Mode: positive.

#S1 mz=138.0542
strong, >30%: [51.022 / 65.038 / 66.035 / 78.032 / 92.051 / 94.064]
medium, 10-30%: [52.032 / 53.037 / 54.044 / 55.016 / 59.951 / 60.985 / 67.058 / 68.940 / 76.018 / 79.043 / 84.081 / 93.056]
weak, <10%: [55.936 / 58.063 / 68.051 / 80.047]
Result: The ion is C7H8NO2+. Estimated probability 1.00. Eluted at 141 s.

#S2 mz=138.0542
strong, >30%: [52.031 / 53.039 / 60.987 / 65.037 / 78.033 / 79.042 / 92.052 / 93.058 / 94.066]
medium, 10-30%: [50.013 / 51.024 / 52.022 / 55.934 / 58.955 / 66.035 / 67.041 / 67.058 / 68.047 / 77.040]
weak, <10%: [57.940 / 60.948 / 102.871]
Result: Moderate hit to Trigonelline, C[n+]1cccc(C(=O)[O-])c1; C7H7NO2 as [M+H]+. The formula is firmer than the structure. Eluted at 142 s.

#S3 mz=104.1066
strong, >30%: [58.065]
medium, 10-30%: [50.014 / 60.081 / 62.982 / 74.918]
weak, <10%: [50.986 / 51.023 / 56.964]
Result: The ion is C5H14NO+. Estimated probability 1.00. Eluted at 142 s.

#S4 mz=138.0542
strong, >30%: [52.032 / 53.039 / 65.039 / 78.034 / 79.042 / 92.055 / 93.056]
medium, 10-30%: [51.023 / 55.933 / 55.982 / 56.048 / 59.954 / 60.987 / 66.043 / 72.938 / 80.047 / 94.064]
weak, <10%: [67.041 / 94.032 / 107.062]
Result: The ion is C7H8NO2+. Estimated probability 1.00. Eluted at 143 s.

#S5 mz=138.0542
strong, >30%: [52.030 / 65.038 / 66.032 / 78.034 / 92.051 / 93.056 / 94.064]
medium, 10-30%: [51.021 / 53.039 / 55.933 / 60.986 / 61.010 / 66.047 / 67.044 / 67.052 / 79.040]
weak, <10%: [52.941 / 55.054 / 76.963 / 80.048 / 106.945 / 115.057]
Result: The ion is C7H8NO2+. Likely class: Pyridines and derivatives. Estimated probability 1.00. Eluted at 144 s.

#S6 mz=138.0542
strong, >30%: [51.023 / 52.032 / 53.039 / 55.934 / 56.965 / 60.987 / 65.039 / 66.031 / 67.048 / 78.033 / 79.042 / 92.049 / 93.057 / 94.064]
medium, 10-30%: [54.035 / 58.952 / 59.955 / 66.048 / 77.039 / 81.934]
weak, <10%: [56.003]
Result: The ion is C7H8NO2+. Likely class: Pyridines and derivatives. Estimated probability 1.00. Eluted at 144 s.

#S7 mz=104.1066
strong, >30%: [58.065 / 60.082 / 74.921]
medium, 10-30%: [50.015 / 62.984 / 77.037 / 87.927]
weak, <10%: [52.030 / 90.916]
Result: The ion is C5H14NO+. Estimated probability 1.00. Eluted at 145 s.

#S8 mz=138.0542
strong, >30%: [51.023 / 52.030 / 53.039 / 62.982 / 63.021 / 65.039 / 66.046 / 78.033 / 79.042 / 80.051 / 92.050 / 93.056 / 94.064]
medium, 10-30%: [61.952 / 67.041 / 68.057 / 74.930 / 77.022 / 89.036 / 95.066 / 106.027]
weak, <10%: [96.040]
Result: The ion is C7H8NO2+. Estimated probability 1.00. Eluted at 145 s.

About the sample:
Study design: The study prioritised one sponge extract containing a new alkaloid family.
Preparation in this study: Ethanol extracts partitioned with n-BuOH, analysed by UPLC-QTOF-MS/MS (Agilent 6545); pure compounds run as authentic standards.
Run type: standard
Method: UPLC-QTOF MS/MS, Agilent 6545
Title: Marine Specimens Lab
